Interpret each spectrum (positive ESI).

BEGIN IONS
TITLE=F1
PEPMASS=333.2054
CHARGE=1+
93.0703 18 C7H9+
95.0860 19 C7H11+
105.0703 21 C8H9+
107.0858 29 C8H11+
119.0858 24 C9H11+
121.1014 16 C9H13+
125.0963 21 C8H13O+
131.0854 16 C10H11+
133.1010 17 C10H13+
135.0807 15 C9H11O+
145.1011 20 C11H13+
165.0910 16 C10H13O2+
171.1169 18 C13H15+
199.1117 19 C14H15O+
269.1898 37 C19H25O+ loss of CH2O2 + H2O
297.1848 32 C20H25O2+ loss of 2 H2O
315.1954 41 C20H27O3+ loss of H2O
333.2054 100 precursor
END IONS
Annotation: Level 3: related to the [M+H-H2O]+ ion of 12,15-dihydroxy-7-methyl-8-oxabicyclo[11.3.0]hexadeca-2,10-dien-9-one, CC1CCCC=CC2CC(O)CC2C(O)C=CC(=O)O1, with +C4H6O (+70.0419 Da). Ion formula C20H29O4+. The scaffold is a hypothesis. RT = 9.2 min

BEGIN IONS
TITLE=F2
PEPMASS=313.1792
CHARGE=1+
79.0549 20 C6H7+
91.0547 31 C7H7+
93.0704 25 C7H9+
105.0703 60 C8H9+
107.0860 20 C8H11+
119.0859 24 C9H11+
131.0857 21 C10H11+
133.1012 39 C10H13+
143.0855 37 C11H11+
165.0909 23
169.1012 20 C13H13+
183.1169 20 C14H15+
185.1325 24 C14H17+
249.1635 25 C19H21+ loss of CH2O2 + H2O
267.1736 36
285.1846 35
295.1693 26 C20H23O2+ loss of H2O
313.1786 100 precursor
END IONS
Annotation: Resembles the [M+H-H2O]+ spectrum of a known compound (CC1(C(=O)O)CCCC2(C)C1CCC13CC(CCC21)C1(CO)OC31, m/z 317.2111); the precursor differs by -H4. Ion formula C20H25O3+. Treat the relationship as a lead only. RT = 9.1 min

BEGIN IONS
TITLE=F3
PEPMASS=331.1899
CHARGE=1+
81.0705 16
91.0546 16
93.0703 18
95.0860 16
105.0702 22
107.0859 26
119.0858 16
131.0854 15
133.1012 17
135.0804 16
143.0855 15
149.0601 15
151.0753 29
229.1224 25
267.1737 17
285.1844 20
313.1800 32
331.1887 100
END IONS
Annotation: No annotation. RT = 9.0 min

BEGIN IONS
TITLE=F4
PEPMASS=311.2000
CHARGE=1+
95.0859 5 C7H11+
173.0960 12 C12H13O+
181.1008 5 C14H13+
183.1166 4 C14H15+
195.1169 9 C15H15+
199.1116 8 C14H15O+
209.1171 5
211.1114 6 C15H15O+
221.1324 10 C17H17+ loss of C4H10O2
223.1116 18 C16H15O+ loss of C5H12O
227.1429 9 C16H19O+ loss of C5H8O
237.1302 10
239.1428 100 C17H19O+ loss of C4H8O
251.1430 6 C18H19O+ loss of C3H8O
264.1511 6
275.1785 6
293.1894 36 C21H25O+ loss of H2O
311.1996 78 precursor
END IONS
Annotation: The ion is C21H27O2+. Confidence 0.99. RT = 9.5 min.
Structure candidates, most likely first: CC(=O)C1(C)CCC2C3CCC4=CC(=O)CCC4=C3C=CC21C as [M+H]+: 0.04 | CCC1CC23CCC4(O2)C(=CCC2(C)C=CCC24)C=C3C(O)C1O as [M+H-H2O]+: 0.04 | CC(=O)C1CCC2=C3C=CC4=CC(=O)CCC4(C)C3CCC21C as [M+H]+: 0.03 | something else: 0.89

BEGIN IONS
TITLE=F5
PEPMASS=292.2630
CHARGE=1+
83.0862 4
91.0547 42 C7H7+
95.0861 3
105.0703 5 C8H9+
109.1011 3
117.0702 18 C9H9+
119.0857 4 C9H11+
120.0809 20 C8H10N+
120.0887 3
121.1017 3
131.0856 12 C10H11+
133.1011 4
145.1011 4 C11H13+
214.0863 4
216.1467 3
274.1874 5
274.2527 100 C19H32N+ loss of H2O
292.2623 29 precursor
END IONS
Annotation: Ion formula probably C19H34NO+. This ion alone may not settle the call. Confidence 0.65. RT = 9.5 min

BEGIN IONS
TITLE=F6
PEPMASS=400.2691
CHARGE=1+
84.0814 8
93.0703 7 C7H9+
97.1016 53 C7H13+
111.1173 17 C8H15+
113.0601 9 C6H9O2+
119.0859 8 C9H11+
121.0650 38 C8H9O+
121.1018 16 C9H13+
133.0861 8
139.1117 48 C9H15O+
157.1221 20 C9H17O2+
165.0550 10 C9H9O3+
165.0912 15 C10H13O2+
183.1383 13 C11H19O2+
209.1176 17 C12H17O3+
227.1278 19 C12H19O4+
347.2210 8 C21H31O4+ loss of 2 H2O + NH3
365.2320 100 C21H33O5+ loss of H2O + NH3
END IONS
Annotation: Likely formula C21H34O6 ([M+NH4]+, ion C21H38NO6+). Confidence 0.96. RT = 8.9 min

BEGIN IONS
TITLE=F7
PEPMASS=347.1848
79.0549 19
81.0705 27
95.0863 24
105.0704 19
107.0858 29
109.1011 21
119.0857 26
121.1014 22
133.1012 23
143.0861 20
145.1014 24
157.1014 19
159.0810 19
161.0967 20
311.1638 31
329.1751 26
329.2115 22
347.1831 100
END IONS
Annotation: No confident match or formula. RT = 8.9 min

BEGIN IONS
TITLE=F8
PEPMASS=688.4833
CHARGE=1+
103.0757 14 C5H11O2+
115.0758 3
117.0912 12 C6H13O2+
131.0704 100 C6H11O3+
175.1330 4 C9H19O3+
189.1121 3
END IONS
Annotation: Likely formula C33H66O13 ([M+NH4]+, ion C33H70NO13+). Confidence 0.98. RT = 9.5 min.
Structure candidates for C33H66O13 [M+NH4]+, most likely first: CC(O)COC(C)COC(C)COC(C)COC(C)COC(C)COC(C)COC(C)COC(C)COC(C)COC(C)C(=O)O (in silico): 0.12 | CC(O)COC(C)COC(C)COC(C)COC(C)COC(C)COC(C)COC(C)COC(C)COC(C)COCCC(=O)O: 0.06 | something else: 0.82

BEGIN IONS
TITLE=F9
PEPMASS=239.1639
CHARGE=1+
81.0704 5 C6H9+
85.0653 34 C5H9O+
89.0601 7
93.0703 5 C7H9+
95.0859 9 C7H11+
107.0857 6 C8H11+
109.0652 26 C7H9O+
109.1014 11 C8H13+
119.0855 7 C9H11+
121.1012 5 C9H13+
123.0808 11 C8H11O+
133.1012 6 C10H13+
137.0961 44 C9H13O+
151.0753 19 C9H11O2+ loss of C5H12O
179.1064 20 C11H15O2+ loss of C3H8O
193.1224 44 C12H17O2+ loss of C2H6O
221.1533 44 C14H21O2+ loss of H2O
239.1637 100 precursor
END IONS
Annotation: The ion is C14H23O3+. Confidence 1.00. RT = 9.0 min

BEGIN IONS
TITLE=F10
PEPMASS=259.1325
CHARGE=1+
105.0338 15 C7H5O+
107.0857 3
109.0650 9 C7H9O+
109.1015 4 C8H13+
111.0443 12 C6H7O2+
133.0648 100 C9H9O+
133.1011 3
137.0961 4
143.0856 4
157.1011 3
171.1173 4
199.1120 6 C14H15O+ loss of C2H4O2
201.1634 3
213.1273 8 C15H17O+ loss of CH2O2
217.1223 7 C14H17O2+ loss of C2H2O
227.1831 6
241.1217 6 C16H17O2+ loss of H2O
259.1324 63 precursor
END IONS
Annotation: The ion is C16H19O3+. Confidence 0.99. RT = 9.1 min

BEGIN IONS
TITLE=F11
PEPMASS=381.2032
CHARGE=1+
95.0494 3 C6H7O+
95.0858 3 C7H11+
105.0701 3 C8H9+
107.0859 3 C8H11+
119.0855 3 C9H11+
121.1013 3 C9H13+
133.1012 3 C10H13+
145.1015 3 C11H13+
161.0965 3 C11H13O+
217.0833 18 C11H14NaO3+
231.1355 4 C13H20NaO2+
275.1250 47 C14H20NaO4+
279.1715 7 C18H24NaO+
321.1828 3 C20H26NaO2+ loss of C2H4O2
323.1612 26 C19H24NaO3+ loss of C3H6O
337.2134 22 C21H30NaO2+ loss of CO2
349.2268 4
381.2037 100 precursor
END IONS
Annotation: Likely formula C22H30O4 ([M+Na]+, ion C22H30NaO4+). Confidence 0.96. RT = 9.4 min

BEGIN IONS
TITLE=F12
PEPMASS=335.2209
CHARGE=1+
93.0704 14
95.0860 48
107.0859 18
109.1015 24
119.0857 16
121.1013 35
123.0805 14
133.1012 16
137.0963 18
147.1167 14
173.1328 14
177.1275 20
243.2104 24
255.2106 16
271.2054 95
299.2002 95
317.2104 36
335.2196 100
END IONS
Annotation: Not annotated. RT = 9.4 min

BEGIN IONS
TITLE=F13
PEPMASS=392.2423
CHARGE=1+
145.1007 3 C11H13+
149.0232 12 C8H5O3+
150.0267 7
166.0863 4 C9H12NO2+
173.0963 4 C12H13O+
232.1332 5 C14H18NO2+
242.1173 10
244.1342 6 C15H18NO2+
260.1282 40 C15H18NO3+
262.1436 24 C15H20NO3+
274.1434 6 C16H20NO3+
274.2528 4 C19H32N+
276.1597 5 C16H22NO3+
278.1385 10 C15H20NO4+
338.2112 5 C22H28NO2+ loss of 3 H2O
356.2230 14 C22H30NO3+ loss of 2 H2O
374.2345 14 C22H32NO4+ loss of H2O
392.2434 100 precursor
END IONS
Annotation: The ion is C22H34NO5+. Confidence 0.98. RT = 9.5 min

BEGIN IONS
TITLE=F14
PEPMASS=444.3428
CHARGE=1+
87.0446 6 C4H7O2+
95.0860 4 C7H11+
103.0392 9 C4H7O3+
109.1015 5 C8H13+
115.0868 100 C5H11N2O+
116.0708 37 C5H10NO2+
121.0647 5 C8H9O+
121.1011 4 C9H13+
127.0866 6 C6H11N2O+
133.0969 23 C5H13N2O2+
135.0804 4
147.0804 6 C10H11O+
172.1080 14 C7H14N3O2+
190.1185 4 C7H16N3O3+
381.2632 4
409.2548 4
426.3327 5 C23H44N3O4+ loss of H2O
444.3439 27 precursor
END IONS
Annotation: Likely formula C23H45N3O5 ([M+H]+, ion C23H46N3O5+). Class: Carboxylic acids and derivatives. Confidence 0.90. RT = 9.4 min.
Structure candidates for C23H45N3O5 [M+H]+, most likely first: CCCCCCCCCCCCCC(O)CC(=O)NCC(=O)NC(CCCN)C(=O)O (in silico): 0.21 | something else: 0.79

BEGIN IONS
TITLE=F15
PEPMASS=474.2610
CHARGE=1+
79.0547 20 C6H7+
81.0705 26 C6H9+
83.0861 13 C6H11+
89.0603 13 C4H9O2+
91.0547 25 C7H7+
93.0706 27 C7H9+
95.0497 13 C6H7O+
95.0860 29 C7H11+
105.0703 22 C8H9+
107.0858 20 C8H11+
119.0856 22 C9H11+
121.1014 24 C9H13+
131.0856 12 C10H11+
133.1014 20 C10H13+
135.1170 14 C10H15+
161.1325 18 C12H17+
294.2792 15 C19H36NO+
333.2423 100 C21H33O3+
END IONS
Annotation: Level 3: LPE 18:4 | C23H40NO7P | [M+H]+. Double-bond position and branching are not determined. RT = 9.4 min

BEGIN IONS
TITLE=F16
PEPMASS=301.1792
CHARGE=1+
95.0859 34 C7H11+
105.0702 24 C8H9+
107.0859 63 C8H11+
113.0600 61 C6H9O2+
119.0855 29 C9H11+
121.1015 24 C9H13+
125.0960 24 C8H13O+
133.1012 26 C10H13+
135.0804 25 C9H11O+
149.0959 26 C10H13O+
171.1164 24 C13H15+
189.1270 24 C13H17O+
197.1323 54 C15H17+
231.1746 34 C16H23O+ loss of C3H2O2
255.1743 25 C18H23O+ loss of CH2O2
273.1844 48 C18H25O2+ loss of CO
283.1700 29 C19H23O2+ loss of H2O
301.1799 100 precursor
END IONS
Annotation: The ion is C19H25O3+. Confidence 1.00. RT = 9.0 min

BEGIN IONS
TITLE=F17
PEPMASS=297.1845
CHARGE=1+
81.0705 7 C6H9+
93.0704 5 C7H9+
95.0859 6 C7H11+
107.0859 4 C8H11+
109.1013 5 C8H13+
119.0858 4 C9H11+
121.1012 5 C9H13+
183.1167 11 C14H15+
197.1327 8 C15H17+
207.1166 12 C16H15+ loss of C4H10O2
209.0963 4 C15H13O+ loss of C5H12O
210.1038 5
223.1116 52 C16H15O+ loss of C4H10O
225.1272 55 C16H17O+ loss of C4H8O
235.1113 7 C17H15O+ loss of C3H10O
264.1507 12 C19H20O+•
279.1732 25
297.1844 100 precursor
END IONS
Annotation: The ion is C20H25O2+. Confidence 0.98. RT = 9.5 min

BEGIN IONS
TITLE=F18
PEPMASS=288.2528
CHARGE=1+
81.0704 21 C6H9+
83.0497 69 C5H7O+
84.0530 24
88.0398 65 C3H6NO2+
95.0860 30 C7H11+
109.1014 21 C8H13+
137.0961 16 C9H13O+
138.0995 16
149.0597 90
150.0630 92
193.1955 14 C14H25+ loss of C2H9NO3
204.1099 25
210.2215 90 C14H28N+ loss of C2H6O3
228.2321 100 C14H30NO+ loss of C2H4O2
232.1048 13
246.1570 35
270.2426 83 C16H32NO2+ loss of H2O
288.2535 48 precursor
END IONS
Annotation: Likely formula C16H33NO3 ([M+H]+, ion C16H34NO3+). Confidence 0.98. RT = 9.1 min

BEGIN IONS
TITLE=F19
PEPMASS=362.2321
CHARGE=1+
91.0547 19 C7H7+
105.0703 7 C8H9+
109.1016 5 C8H13+
117.0699 6 C9H9+
120.0810 9 C8H10N+
129.0697 4 C10H9+
141.0695 4
162.0911 6 C10H12NO+
169.1011 7 C13H13+
183.1168 4 C14H15+
239.1792 11 C18H23+
256.2057 12 C18H26N+
257.1898 17 C18H25O+
274.2164 100 C18H28NO+ loss of C3H4O3
298.2167 7 C20H28NO+ loss of CH2O2 + H2O
316.2271 54 C20H30NO2+ loss of CH2O2
326.2123 4
344.2227 31 C21H30NO3+ loss of H2O
END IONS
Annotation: Likely formula C21H31NO4 ([M+H]+, ion C21H32NO4+). Confidence 0.96. RT = 9.0 min

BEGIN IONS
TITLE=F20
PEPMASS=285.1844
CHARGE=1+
91.0547 25 C7H7+
95.0859 15 C7H11+
105.0702 33 C8H9+
111.0806 14 C7H11O+
119.0856 12 C9H11+
123.0806 14 C8H11O+
131.0854 14 C10H11+
133.1012 51 C10H13+
143.0855 18 C11H11+
145.1013 19 C11H13+
157.1012 14 C12H13+
169.1012 17 C13H13+
183.1168 26 C14H15+
199.0961 15
225.1636 47 C17H21+ loss of C2H4O2
243.1742 100 C17H23O+ loss of C2H2O
267.1741 20 C19H23O+ loss of H2O
285.1848 68 precursor
END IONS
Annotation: The ion is C19H25O2+. Confidence 1.00. RT = 9.2 min

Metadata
Source given for the study: environmental samples
Instrument: Q Exactive
Preparation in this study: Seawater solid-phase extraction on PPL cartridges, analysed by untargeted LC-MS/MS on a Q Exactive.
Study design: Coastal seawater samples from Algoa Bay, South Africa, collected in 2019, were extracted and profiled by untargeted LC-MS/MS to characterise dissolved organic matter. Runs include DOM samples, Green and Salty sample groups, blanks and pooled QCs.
Extract: PPL solid-phase extraction
Material: coastal sea water DOM
Project: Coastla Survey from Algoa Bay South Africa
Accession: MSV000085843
